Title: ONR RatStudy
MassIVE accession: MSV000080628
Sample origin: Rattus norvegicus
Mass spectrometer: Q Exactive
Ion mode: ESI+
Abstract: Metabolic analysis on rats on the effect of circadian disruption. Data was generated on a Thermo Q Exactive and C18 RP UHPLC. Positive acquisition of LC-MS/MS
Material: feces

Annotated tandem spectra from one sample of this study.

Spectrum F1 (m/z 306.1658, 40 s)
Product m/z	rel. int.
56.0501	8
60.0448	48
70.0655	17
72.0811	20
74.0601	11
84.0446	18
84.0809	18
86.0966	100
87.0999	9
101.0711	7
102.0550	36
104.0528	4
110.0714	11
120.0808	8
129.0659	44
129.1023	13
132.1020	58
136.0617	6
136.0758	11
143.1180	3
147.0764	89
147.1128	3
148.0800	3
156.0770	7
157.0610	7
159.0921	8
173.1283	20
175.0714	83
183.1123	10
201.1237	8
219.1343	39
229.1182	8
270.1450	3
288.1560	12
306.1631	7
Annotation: Ion C12H24N3O6+, likely [M+H]+ of C12H23N3O6; structure open.
Chance of each structure for C12H23N3O6 [M+H]+: Ser-Ser-Leu, CC(C)CC(NC(=O)C(CO)NC(=O)C(N)CO)C(=O)O, p=0.49; Ser-Ser-Ile, CCC(C)C(NC(=O)C(CO)NC(=O)C(N)CO)C(=O)O, p=0.10; not listed, p=0.41
Fragment ions: m/z 56.0501 C3H6N+; m/z 60.0448 C2H6NO+; m/z 70.0655 C4H8N+; m/z 72.0811 C4H10N+; m/z 74.0601 C3H8NO+; m/z 84.0446 C4H6NO+; m/z 84.0809 C5H10N+; m/z 86.0966 C5H12N+; m/z 101.0711 C4H9N2O+; m/z 102.0550 C4H8NO2+; m/z 110.0714 C5H8N3+; m/z 120.0808 C8H10N+; m/z 129.0659 C5H9N2O2+; m/z 129.1023 C6H13N2O+; m/z 132.1020 C6H14NO2+; m/z 136.0758 C8H10NO+; m/z 147.0764 C5H11N2O3+; m/z 156.0770 C6H10N3O2+; m/z 157.0610 C6H9N2O3+; m/z 159.0921 C10H11N2+; m/z 173.1283 C8H17N2O2+; m/z 175.0714 C6H11N2O4+; m/z 183.1123 C9H15N2O2+; m/z 201.1237 C9H17N2O3+; m/z 219.1343 C9H19N2O4+ loss of C3H5NO2; m/z 229.1182 C10H17N2O4+ loss of C2H7NO2; m/z 288.1560 C12H22N3O5+ loss of H2O; m/z 306.1631 C12H24N3O6+ (precursor)

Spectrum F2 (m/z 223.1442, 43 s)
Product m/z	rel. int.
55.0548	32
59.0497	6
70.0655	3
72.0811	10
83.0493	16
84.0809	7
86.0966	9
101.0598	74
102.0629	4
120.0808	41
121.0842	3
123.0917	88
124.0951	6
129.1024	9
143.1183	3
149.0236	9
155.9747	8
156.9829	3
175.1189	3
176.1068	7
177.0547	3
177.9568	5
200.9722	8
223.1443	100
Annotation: Composition C12H19N2O2+; not identified further.
Fragment ions: m/z 55.0548 C4H7+; m/z 59.0497 C3H7O+; m/z 72.0811 C4H10N+; m/z 83.0493 C5H7O+; m/z 84.0809 C5H10N+; m/z 86.0966 C5H12N+; m/z 101.0598 C5H9O2+; m/z 120.0808 C8H10N+; m/z 123.0917 C7H11N2+; m/z 129.1024 C6H13N2O+ loss of C6H6O; m/z 176.1068 C11H14NO+ loss of CH5NO; m/z 223.1443 C12H19N2O2+ (precursor)

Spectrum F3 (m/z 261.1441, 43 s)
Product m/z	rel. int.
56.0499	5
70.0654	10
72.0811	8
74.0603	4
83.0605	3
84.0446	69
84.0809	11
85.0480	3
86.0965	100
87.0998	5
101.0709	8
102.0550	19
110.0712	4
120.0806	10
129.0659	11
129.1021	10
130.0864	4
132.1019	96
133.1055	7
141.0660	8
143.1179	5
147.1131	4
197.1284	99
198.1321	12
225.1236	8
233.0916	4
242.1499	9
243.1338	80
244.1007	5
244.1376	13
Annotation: Ion C11H21N2O5+, likely [M+H]+ of C11H20N2O5; structure open.
Chance of each structure for C11H20N2O5 [M+H]+: glutamylisoleucine, CCC(C)C(NC(=O)C(N)CCC(=O)O)C(=O)O, p=0.43; Glu-Leu, CC(C)CC(NC(=O)C(N)CCC(=O)O)C(=O)O, p=0.03; gamma-Glu-Ile, CCC(C)C(NC(=O)CCC(N)C(=O)O)C(=O)O, p=0.03; not listed, p=0.51
Fragment ions: m/z 56.0499 C3H6N+; m/z 70.0654 C4H8N+; m/z 72.0811 C4H10N+; m/z 84.0446 C4H6NO+; m/z 84.0809 C5H10N+; m/z 86.0965 C5H12N+; m/z 101.0709 C4H9N2O+; m/z 102.0550 C4H8NO2+; m/z 120.0806 C8H10N+; m/z 129.0659 C5H9N2O2+; m/z 129.1021 C6H13N2O+; m/z 132.1019 C6H14NO2+; m/z 141.0660 C6H9N2O2+; m/z 143.1179 C7H15N2O+; m/z 197.1284 C10H17N2O2+ loss of CH2O2 + H2O; m/z 225.1236 C11H17N2O3+ loss of 2 H2O; m/z 243.1338 C11H19N2O4+ loss of H2O

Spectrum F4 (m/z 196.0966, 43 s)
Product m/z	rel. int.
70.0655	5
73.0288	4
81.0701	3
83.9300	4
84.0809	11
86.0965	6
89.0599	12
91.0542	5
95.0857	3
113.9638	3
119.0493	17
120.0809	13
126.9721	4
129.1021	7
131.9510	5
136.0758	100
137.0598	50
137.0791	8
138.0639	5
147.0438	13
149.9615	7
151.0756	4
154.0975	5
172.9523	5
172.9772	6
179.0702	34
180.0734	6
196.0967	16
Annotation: Formula C10H13NO3, ion [M+H]+. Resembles Tyrosine methyl ester (COC(=O)C(N)Cc1ccc(O)cc1) but not peak for peak; possibly an isomer.
Fragment ions: m/z 91.0542 C7H7+; m/z 119.0493 C8H7O+ loss of C2H7NO2; m/z 136.0758 C8H10NO+ loss of C2H4O2; m/z 137.0598 C8H9O2+ loss of C2H5NO; m/z 147.0438 C9H7O2+ loss of CH7NO; m/z 151.0756 C9H11O2+ loss of CH3NO; m/z 179.0702 C10H11O3+ loss of NH3; m/z 196.0967 C10H14NO3+ (precursor)

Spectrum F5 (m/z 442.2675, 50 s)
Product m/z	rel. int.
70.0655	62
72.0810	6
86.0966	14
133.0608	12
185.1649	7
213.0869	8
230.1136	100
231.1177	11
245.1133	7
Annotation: Ion C20H36N5O6+, likely [M+H]+ of C20H35N5O6; structure open.
Chance of each structure for C20H35N5O6 [M+H]+: CC(C)CC(N)C(=O)NC(C(=O)N1CCCC1C(=O)NC(CC(N)=O)C(=O)O)C(C)C (in silico), p=0.07; CCC(C)C(N)C(=O)NC(C(=O)N1CCCC1C(=O)NC(CC(N)=O)C(=O)O)C(C)C (in silico), p=0.04; not listed, p=0.89
Fragment ions: m/z 70.0655 C4H8N+; m/z 72.0810 C4H10N+; m/z 86.0966 C5H12N+; m/z 133.0608 C4H9N2O3+; m/z 185.1649 C10H21N2O+; m/z 213.0869 C9H13N2O4+; m/z 230.1136 C9H16N3O4+; m/z 245.1133 C10H17N2O5+

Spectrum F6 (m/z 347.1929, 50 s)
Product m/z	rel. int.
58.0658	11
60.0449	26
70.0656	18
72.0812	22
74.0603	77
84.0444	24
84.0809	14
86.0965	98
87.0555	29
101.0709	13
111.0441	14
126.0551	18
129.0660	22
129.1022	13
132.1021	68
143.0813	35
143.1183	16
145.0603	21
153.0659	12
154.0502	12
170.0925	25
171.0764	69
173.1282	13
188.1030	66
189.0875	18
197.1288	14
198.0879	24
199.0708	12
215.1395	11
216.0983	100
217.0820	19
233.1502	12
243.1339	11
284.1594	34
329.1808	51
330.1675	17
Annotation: Ion C14H27N4O6+, likely [M+H]+ of C14H26N4O6; structure open.
Chance of each structure for C14H26N4O6 [M+H]+: Asn-Thr-Leu, CC(C)CC(NC(=O)C(NC(=O)C(N)CC(N)=O)C(C)O)C(=O)O, p=0.13; Asn-Thr-Ile, CCC(C)C(NC(=O)C(NC(=O)C(N)CC(N)=O)C(C)O)C(=O)O, p=0.06; not listed, p=0.81
Fragment ions: m/z 58.0658 C3H8N+; m/z 60.0449 C2H6NO+; m/z 70.0656 C4H8N+; m/z 72.0812 C4H10N+; m/z 74.0603 C3H8NO+; m/z 84.0444 C4H6NO+; m/z 84.0809 C5H10N+; m/z 86.0965 C5H12N+; m/z 87.0555 C3H7N2O+; m/z 101.0709 C4H9N2O+; m/z 111.0441 C6H7O2+; m/z 126.0551 C6H8NO2+; m/z 129.0660 C5H9N2O2+; m/z 129.1022 C6H13N2O+; m/z 132.1021 C6H14NO2+; m/z 143.0813 C6H11N2O2+; m/z 143.1183 C7H15N2O+; m/z 145.0603 C5H9N2O3+; m/z 153.0659 C7H9N2O2+; m/z 154.0502 C7H8NO3+; m/z 170.0925 C7H12N3O2+; m/z 171.0764 C7H11N2O3+; m/z 173.1282 C8H17N2O2+; m/z 188.1030 C7H14N3O3+; m/z 189.0875 C7H13N2O4+; m/z 197.1288 C10H17N2O2+; m/z 198.0879 C8H12N3O3+; m/z 199.0708 C8H11N2O4+; m/z 215.1395 C10H19N2O3+; m/z 216.0983 C8H14N3O4+; m/z 217.0820 C8H13N2O5+; m/z 233.1502 C10H21N2O4+; m/z 243.1339 C11H19N2O4+; m/z 284.1594 C13H22N3O4+ loss of CH5NO2; m/z 329.1808 C14H25N4O5+ loss of H2O; m/z 330.1675 C14H24N3O6+ loss of NH3

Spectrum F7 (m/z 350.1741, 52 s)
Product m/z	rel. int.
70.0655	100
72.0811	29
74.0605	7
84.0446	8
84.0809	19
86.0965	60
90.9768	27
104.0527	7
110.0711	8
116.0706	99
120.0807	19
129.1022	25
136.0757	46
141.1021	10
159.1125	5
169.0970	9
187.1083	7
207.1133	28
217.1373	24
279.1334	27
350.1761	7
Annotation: Ion C17H24N3O5+, likely [M+H]+ of C17H23N3O5; structure open.
Chance of each structure for C17H23N3O5 [M+H]+: Ala-Tyr-Pro, CC(N)C(=O)NC(Cc1ccc(O)cc1)C(=O)N1CCCC1C(=O)O, p=0.10; Tyr-Ala-Pro, CC(NC(=O)C(N)Cc1ccc(O)cc1)C(=O)N1CCCC1C(=O)O, p=0.09; not listed, p=0.81
Fragment ions: m/z 70.0655 C4H8N+; m/z 72.0811 C4H10N+; m/z 74.0605 C3H8NO+; m/z 84.0446 C4H6NO+; m/z 84.0809 C5H10N+; m/z 86.0965 C5H12N+; m/z 110.0711 C5H8N3+; m/z 116.0706 C5H10NO2+; m/z 120.0807 C8H10N+; m/z 129.1022 C6H13N2O+; m/z 136.0757 C8H10NO+; m/z 141.1021 C7H13N2O+; m/z 159.1125 C7H15N2O2+; m/z 169.0970 C8H13N2O2+; m/z 187.1083 C8H15N2O3+; m/z 207.1133 C11H15N2O2+; m/z 279.1334 C14H19N2O4+ loss of C3H5NO

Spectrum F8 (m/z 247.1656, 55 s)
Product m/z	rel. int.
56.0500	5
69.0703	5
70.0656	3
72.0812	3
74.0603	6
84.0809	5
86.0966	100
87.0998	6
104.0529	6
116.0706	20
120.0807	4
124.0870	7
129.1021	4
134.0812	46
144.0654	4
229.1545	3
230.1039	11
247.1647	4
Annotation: Ion C11H23N2O4+, likely [M+H]+ of C11H22N2O4; structure open.
Fragment ions: m/z 56.0500 C3H6N+; m/z 69.0703 C5H9+; m/z 74.0603 C3H8NO+; m/z 84.0809 C5H10N+; m/z 86.0966 C5H12N+; m/z 116.0706 C5H10NO2+; m/z 134.0812 C5H12NO3+; m/z 247.1647 C11H23N2O4+ (precursor)

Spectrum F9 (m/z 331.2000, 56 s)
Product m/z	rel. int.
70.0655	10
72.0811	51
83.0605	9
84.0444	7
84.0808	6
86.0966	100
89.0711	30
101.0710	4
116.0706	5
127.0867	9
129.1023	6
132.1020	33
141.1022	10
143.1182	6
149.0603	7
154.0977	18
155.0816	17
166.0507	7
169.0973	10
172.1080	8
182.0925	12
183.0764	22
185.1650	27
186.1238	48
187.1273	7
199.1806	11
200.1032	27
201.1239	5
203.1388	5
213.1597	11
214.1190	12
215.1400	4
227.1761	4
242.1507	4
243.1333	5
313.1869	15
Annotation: Ion C14H27N4O5+, likely [M+H]+ of C14H26N4O5; structure open.
Chance of each structure for C14H26N4O5 [M+H]+: Gln-Ala-Ile, CCC(C)C(NC(=O)C(C)NC(=O)C(N)CCC(N)=O)C(=O)O, p=0.06; Gln-Ala-Leu, CC(C)CC(NC(=O)C(C)NC(=O)C(N)CCC(N)=O)C(=O)O, p=0.05; not listed, p=0.89
Fragment ions: m/z 70.0655 C4H8N+; m/z 72.0811 C4H10N+; m/z 83.0605 C4H7N2+; m/z 84.0444 C4H6NO+; m/z 84.0808 C5H10N+; m/z 86.0966 C5H12N+; m/z 89.0711 C3H9N2O+; m/z 101.0710 C4H9N2O+; m/z 116.0706 C5H10NO2+; m/z 127.0867 C6H11N2O+; m/z 129.1023 C6H13N2O+; m/z 132.1020 C6H14NO2+; m/z 141.1022 C7H13N2O+; m/z 143.1182 C7H15N2O+; m/z 149.0603 C9H9O2+; m/z 154.0977 C7H12N3O+; m/z 155.0816 C7H11N2O2+; m/z 166.0507 C8H8NO3+; m/z 169.0973 C8H13N2O2+; m/z 172.1080 C7H14N3O2+; m/z 182.0925 C8H12N3O2+; m/z 183.0764 C8H11N2O3+; m/z 185.1650 C10H21N2O+; m/z 186.1238 C8H16N3O2+; m/z 199.1806 C11H23N2O+; m/z 200.1032 C8H14N3O3+; m/z 201.1239 C9H17N2O3+; m/z 203.1388 C9H19N2O3+; m/z 213.1597 C11H21N2O2+; m/z 214.1190 C9H16N3O3+; m/z 215.1400 C10H19N2O3+; m/z 227.1761 C12H23N2O2+; m/z 242.1507 C11H20N3O3+ loss of C3H7NO2; m/z 243.1333 C11H19N2O4+ loss of C3H8N2O; m/z 313.1869 C14H25N4O4+ loss of H2O

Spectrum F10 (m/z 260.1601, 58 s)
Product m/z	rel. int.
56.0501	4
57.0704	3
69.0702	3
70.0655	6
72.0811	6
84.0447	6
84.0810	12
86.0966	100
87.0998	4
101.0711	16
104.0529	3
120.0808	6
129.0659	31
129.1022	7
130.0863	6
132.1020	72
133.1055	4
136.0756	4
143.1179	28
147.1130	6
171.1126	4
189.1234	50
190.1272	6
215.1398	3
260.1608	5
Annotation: Level 3: related to the [M+H]+ ion of Gly-Ile, CCC(C)C(NC(=O)CN)C(=O)O, with +C3H5NO (+71.0371 Da). So [M+H]+ of C11H21N3O4. Most simply an alanine-size residue added, position undetermined. The link is tentative.
Fragment ions: m/z 56.0501 C3H6N+; m/z 69.0702 C5H9+; m/z 70.0655 C4H8N+; m/z 72.0811 C4H10N+; m/z 84.0447 C4H6NO+; m/z 84.0810 C5H10N+; m/z 86.0966 C5H12N+; m/z 120.0808 C8H10N+; m/z 129.1022 C6H13N2O+; m/z 130.0863 C6H12NO2+; m/z 132.1020 C6H14NO2+; m/z 143.1179 C7H15N2O+; m/z 147.1130 C6H15N2O2+; m/z 171.1126 C8H15N2O2+ loss of C3H7NO2; m/z 189.1234 C8H17N2O3+ loss of C3H5NO; m/z 215.1398 C10H19N2O3+ loss of CH3NO; m/z 260.1608 C11H22N3O4+ (precursor)

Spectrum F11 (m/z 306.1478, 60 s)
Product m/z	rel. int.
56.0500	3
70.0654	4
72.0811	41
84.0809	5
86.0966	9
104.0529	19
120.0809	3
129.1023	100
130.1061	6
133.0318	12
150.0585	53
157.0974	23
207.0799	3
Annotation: Level 3: related to the [M+H]+ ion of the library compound, CSCCC(NC(=O)C(N)C(C)C)C(=O)O, with +C2H3NO (+57.0215 Da). Likely C12H23N3O4S, observed as [M+H]+. The scaffold is a hypothesis.
Fragment ions: m/z 56.0500 C3H6N+; m/z 70.0654 C4H8N+; m/z 72.0811 C4H10N+; m/z 84.0809 C5H10N+; m/z 86.0966 C5H12N+; m/z 104.0529 C4H10NS+; m/z 129.1023 C6H13N2O+; m/z 133.0318 C5H9O2S+; m/z 150.0585 C5H12NO2S+; m/z 207.0799 C7H15N2O3S+ loss of C5H9NO

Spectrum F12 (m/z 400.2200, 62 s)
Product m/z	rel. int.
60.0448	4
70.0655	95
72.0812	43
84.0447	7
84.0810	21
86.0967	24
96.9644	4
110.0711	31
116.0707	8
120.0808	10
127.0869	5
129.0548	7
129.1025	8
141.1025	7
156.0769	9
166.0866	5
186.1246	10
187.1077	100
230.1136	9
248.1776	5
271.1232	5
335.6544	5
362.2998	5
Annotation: Ion C17H30N5O6+, likely [M+H]+ of C17H29N5O6; structure open.
Chance of each structure for C17H29N5O6 [M+H]+: CC(NC(=O)C1CCCN1C(=O)C(NC(=O)C(N)CC(N)=O)C(C)C)C(=O)O (in silico), p=0.18; not listed, p=0.82
Fragment ions: m/z 60.0448 C2H6NO+; m/z 70.0655 C4H8N+; m/z 72.0812 C4H10N+; m/z 84.0447 C4H6NO+; m/z 84.0810 C5H10N+; m/z 86.0967 C5H12N+; m/z 110.0711 C5H8N3+; m/z 116.0707 C5H10NO2+; m/z 120.0808 C8H10N+; m/z 127.0869 C6H11N2O+; m/z 129.0548 C6H9O3+; m/z 129.1025 C6H13N2O+; m/z 141.1025 C7H13N2O+; m/z 156.0769 C6H10N3O2+; m/z 166.0866 C9H12NO2+; m/z 186.1246 C8H16N3O2+; m/z 187.1077 C8H15N2O3+; m/z 230.1136 C9H16N3O4+

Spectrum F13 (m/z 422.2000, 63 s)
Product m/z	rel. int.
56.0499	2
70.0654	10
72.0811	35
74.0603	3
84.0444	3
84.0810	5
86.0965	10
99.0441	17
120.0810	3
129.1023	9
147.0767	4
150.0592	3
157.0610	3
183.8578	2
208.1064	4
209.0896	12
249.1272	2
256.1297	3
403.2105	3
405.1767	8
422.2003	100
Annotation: Ion C17H29N5NaO6+, likely [M+Na]+ of C17H29N5O6; structure open. Another ion of the same compound would help confirm this.
Fragment ions: m/z 56.0499 C3H6N+; m/z 70.0654 C4H8N+; m/z 72.0811 C4H10N+; m/z 74.0603 C3H8NO+; m/z 84.0444 C4H6NO+; m/z 84.0810 C5H10N+; m/z 86.0965 C5H12N+; m/z 99.0441 C5H7O2+; m/z 120.0810 C8H10N+; m/z 129.1023 C6H13N2O+; m/z 147.0767 C5H11N2O3+; m/z 157.0610 C6H9N2O3+; m/z 208.1064 C8H15N3NaO2+; m/z 209.0896 C8H14N2NaO3+; m/z 405.1767 C17H26N4NaO6+ loss of NH3; m/z 422.2003 C17H29N5NaO6+ (precursor)

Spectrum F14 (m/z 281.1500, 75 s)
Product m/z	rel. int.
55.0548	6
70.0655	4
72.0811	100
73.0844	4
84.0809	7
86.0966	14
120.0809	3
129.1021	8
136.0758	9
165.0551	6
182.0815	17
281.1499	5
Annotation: [M+H]+ of Val-Tyr (C14H20N2O4); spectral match. CC(C)C(N)C(=O)NC(Cc1ccc(O)cc1)C(=O)O.
Fragment ions: m/z 55.0548 C4H7+; m/z 72.0811 C4H10N+ valine immonium; m/z 136.0758 C8H10NO+ tyrosine immonium; m/z 165.0551 C9H9O3+; m/z 182.0815 C9H12NO3+ loss of C5H9NO; m/z 281.1499 C14H21N2O4+ (precursor)

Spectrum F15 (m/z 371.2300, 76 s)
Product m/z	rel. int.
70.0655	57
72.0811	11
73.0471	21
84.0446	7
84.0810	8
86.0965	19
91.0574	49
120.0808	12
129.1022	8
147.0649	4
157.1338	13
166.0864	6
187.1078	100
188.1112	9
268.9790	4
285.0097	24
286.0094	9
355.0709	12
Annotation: Ion C17H31N4O5+, likely [M+H]+ of C17H30N4O5; structure open. Class: Polypeptides.
Fragment ions: m/z 70.0655 C4H8N+; m/z 72.0811 C4H10N+; m/z 84.0446 C4H6NO+; m/z 84.0810 C5H10N+; m/z 86.0965 C5H12N+; m/z 120.0808 C8H10N+; m/z 129.1022 C6H13N2O+; m/z 157.1338 C8H17N2O+; m/z 166.0864 C9H12NO2+; m/z 187.1078 C8H15N2O3+

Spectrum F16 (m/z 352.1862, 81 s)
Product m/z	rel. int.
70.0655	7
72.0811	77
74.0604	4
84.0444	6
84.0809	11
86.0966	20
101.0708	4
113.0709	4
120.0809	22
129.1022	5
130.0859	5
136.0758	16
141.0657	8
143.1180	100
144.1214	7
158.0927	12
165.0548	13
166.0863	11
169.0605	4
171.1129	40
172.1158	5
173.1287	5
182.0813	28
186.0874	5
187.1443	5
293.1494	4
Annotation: Ion C17H26N3O5+, likely [M+H]+ of C17H25N3O5; structure open.
Chance of each structure for C17H25N3O5 [M+H]+: Ala-Val-Tyr, CC(N)C(=O)NC(C(=O)NC(Cc1ccc(O)cc1)C(=O)O)C(C)C, p=0.51; Val-Ala-Tyr, CC(NC(=O)C(N)C(C)C)C(=O)NC(Cc1ccc(O)cc1)C(=O)O, p=0.10; Gly-Leu-Tyr, CC(C)CC(NC(=O)CN)C(=O)NC(Cc1ccc(O)cc1)C(=O)O, p=0.08; not listed, p=0.31
Fragment ions: m/z 70.0655 C4H8N+; m/z 72.0811 C4H10N+; m/z 84.0444 C4H6NO+; m/z 84.0809 C5H10N+; m/z 86.0966 C5H12N+; m/z 113.0709 C5H9N2O+; m/z 120.0809 C8H10N+; m/z 129.1022 C6H13N2O+; m/z 130.0859 C6H12NO2+; m/z 136.0758 C8H10NO+; m/z 141.0657 C6H9N2O2+; m/z 143.1180 C7H15N2O+; m/z 158.0927 C6H12N3O2+; m/z 165.0548 C9H9O3+; m/z 166.0863 C9H12NO2+; m/z 171.1129 C8H15N2O2+; m/z 173.1287 C8H17N2O2+; m/z 182.0813 C9H12NO3+; m/z 186.0874 C7H12N3O3+; m/z 187.1443 C9H19N2O2+; m/z 293.1494 C15H21N2O4+ loss of C2H5NO

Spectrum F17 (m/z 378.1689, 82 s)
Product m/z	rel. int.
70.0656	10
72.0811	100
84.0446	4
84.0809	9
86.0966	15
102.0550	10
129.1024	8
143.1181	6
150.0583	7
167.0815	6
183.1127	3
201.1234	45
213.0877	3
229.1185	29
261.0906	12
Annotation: Ion C15H28N3O6S+, likely [M+H]+ of C15H27N3O6S; structure open.
Chance of each structure for C15H27N3O6S [M+H]+: Val-Glu-Met, CSCCC(NC(=O)C(CCC(=O)O)NC(=O)C(N)C(C)C)C(=O)O, p=0.50; not listed, p=0.50
Fragment ions: m/z 70.0656 C4H8N+; m/z 72.0811 C4H10N+; m/z 84.0809 C5H10N+; m/z 86.0966 C5H12N+; m/z 102.0550 C4H8NO2+; m/z 129.1024 C6H13N2O+; m/z 143.1181 C7H15N2O+; m/z 150.0583 C5H12NO2S+; m/z 167.0815 C8H11N2O2+; m/z 201.1234 C9H17N2O3+; m/z 229.1185 C10H17N2O4+; m/z 261.0906 C10H17N2O4S+

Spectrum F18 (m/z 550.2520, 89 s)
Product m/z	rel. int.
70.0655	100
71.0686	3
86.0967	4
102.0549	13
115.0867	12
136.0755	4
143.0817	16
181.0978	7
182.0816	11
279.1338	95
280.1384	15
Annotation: Composition C25H36N5O9+; not identified further.
Fragment ions: m/z 70.0655 C4H8N+; m/z 102.0549 C4H8NO2+; m/z 115.0867 C5H11N2O+; m/z 143.0817 C6H11N2O2+; m/z 181.0978 C9H13N2O2+; m/z 182.0816 C9H12NO3+; m/z 279.1338 C14H19N2O4+
